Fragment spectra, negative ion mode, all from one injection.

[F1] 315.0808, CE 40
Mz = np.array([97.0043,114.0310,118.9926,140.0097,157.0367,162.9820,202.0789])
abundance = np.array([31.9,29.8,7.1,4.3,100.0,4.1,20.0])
ann = ["C3HN2O2-","C3H4N3O2-","","C4H2N3O3- loss of C4H9N5O3","C4H5N4O3- loss of C4H6N4O3","",""]
-> The ion is C8H11N8O6-. It comes off at 78 s.

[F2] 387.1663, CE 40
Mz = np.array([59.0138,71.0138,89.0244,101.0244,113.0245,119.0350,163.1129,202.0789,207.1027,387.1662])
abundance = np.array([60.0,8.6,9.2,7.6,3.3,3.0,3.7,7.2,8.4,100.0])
ann = ["C2H3O2-","C3H3O2-","C3H5O3-","C4H5O3-","C5H5O3-","C4H7O4-","C11H15O-","","C12H15O3- loss of C6H12O6","C18H27O9- precursor"]
-> The ion is C18H27O9-. Class: Fatty Acyls. It comes off at 85 s.

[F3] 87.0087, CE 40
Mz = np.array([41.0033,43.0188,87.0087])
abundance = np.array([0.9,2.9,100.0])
ann = ["C2HO- loss of CH2O2","C2H3O- loss of CO2","C3H3O3- precursor"]
-> The ion is C3H3O3-. It comes off at 74 s.

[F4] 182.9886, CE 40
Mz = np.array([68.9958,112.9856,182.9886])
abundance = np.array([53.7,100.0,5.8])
ann = ["CF3- loss of C2HF3O2","C2F3O2- loss of CHF3","C3HF6O2- precursor"]
-> The ion is C3HF6O2-. It comes off at 84 s.

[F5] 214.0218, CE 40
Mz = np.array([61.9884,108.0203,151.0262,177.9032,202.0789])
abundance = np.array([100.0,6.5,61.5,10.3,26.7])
ann = ["","C4H2N3O- loss of CH2N2O4","","",""]
-> Tentative composition C5H4N5O5-. It comes off at 77 s.

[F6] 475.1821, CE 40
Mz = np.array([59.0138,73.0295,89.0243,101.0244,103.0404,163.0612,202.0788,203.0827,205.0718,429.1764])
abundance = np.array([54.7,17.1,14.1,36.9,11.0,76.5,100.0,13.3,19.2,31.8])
ann = ["C2H3O2-","C3H5O2-","C3H5O3-","C4H5O3-","C4H7O3-","C6H11O5-","","","C8H13O6-","C20H29O10- loss of CH2O2"]
-> The ion is C21H31O12-. It comes off at 80 s.

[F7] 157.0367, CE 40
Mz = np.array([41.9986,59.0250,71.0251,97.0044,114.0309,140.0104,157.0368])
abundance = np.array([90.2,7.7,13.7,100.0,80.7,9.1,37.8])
ann = ["CNO- cyanate","","C2H3N2O- loss of C2H2N2O2","C3HN2O2- loss of CH4N2O","C3H4N3O2- loss of HNCO","C4H2N3O3- loss of NH3","C4H5N4O3- precursor"]
-> [M-H]-, C4H6N4O3, NC(=O)NC1NC(=O)NC1=O, Allantoin [level 2]. Compound class: Organoheterocyclic compounds > Azoles. It comes off at 77 s.

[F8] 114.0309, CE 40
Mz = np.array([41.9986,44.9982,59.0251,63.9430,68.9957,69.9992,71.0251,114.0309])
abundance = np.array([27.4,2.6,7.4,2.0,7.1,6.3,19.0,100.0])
ann = ["CNO- loss of C2H4N2O","CHO2- loss of C2H3N3","","","","","C2H3N2O- loss of HNCO","C3H4N3O2- precursor"]
-> The ion is C3H4N3O2-. It comes off at 79 s.

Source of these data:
MS platform: Thermo Orbitrap Exploris 240
This injection: run type: pooled QC; treatment factor: No Treatment; tissue factor: Pooled Sample; chromatography: HILIC; Acquity BEH (50 mm length × 2.1 mm i.d. 1.7 µm particle size)
Project: Untargeted analysis of Gastrolobium bilobum
